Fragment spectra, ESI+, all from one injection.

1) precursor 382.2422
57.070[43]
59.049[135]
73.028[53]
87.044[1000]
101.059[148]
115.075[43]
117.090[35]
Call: Ion formula C17H36NO8+; adduct and structure open. It comes off at 2.1 min.
Peak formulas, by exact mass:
57.070 C4H9+
59.049 C3H7O+
73.028 C3H5O2+
87.044 C4H7O2+
101.059 C5H9O2+
115.075 C6H11O2+

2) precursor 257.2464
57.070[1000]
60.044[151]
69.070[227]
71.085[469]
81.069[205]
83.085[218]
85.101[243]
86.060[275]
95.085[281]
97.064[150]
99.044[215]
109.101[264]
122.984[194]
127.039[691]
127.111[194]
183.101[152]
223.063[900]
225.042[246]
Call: C16H33O2+; most likely C16H32O2 as [M+H]+. No structure assigned. It comes off at 2.2 min.
Peak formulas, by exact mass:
57.070 C4H9+
69.070 C5H9+
71.085 C5H11+
81.069 C6H9+
83.085 C6H11+
85.101 C6H13+
95.085 C7H11+
97.064 C6H9O+
109.101 C8H13+
127.111 C8H15O+

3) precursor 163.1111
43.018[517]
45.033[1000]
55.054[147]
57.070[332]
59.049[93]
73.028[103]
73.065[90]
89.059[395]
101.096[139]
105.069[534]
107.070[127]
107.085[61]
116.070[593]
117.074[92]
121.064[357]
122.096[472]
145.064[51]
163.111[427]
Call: Ion formula C11H15O+; adduct and structure open. It comes off at 2.2 min.
Peak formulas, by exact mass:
43.018 C2H3O+
45.033 C2H5O+
55.054 C4H7+
57.070 C4H9+
59.049 C3H7O+
73.065 C4H9O+ (C7H6 lost)
105.069 C8H9+ (C3H6O lost)
107.085 C8H11+ (C3H4O lost)
121.064 C8H9O+ (C3H6 lost)
163.111 precursor

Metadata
Source: Archangium primigenium
Acquired on: Orbitrap Fusion
Method: Orbitrap Fusion
Dataset: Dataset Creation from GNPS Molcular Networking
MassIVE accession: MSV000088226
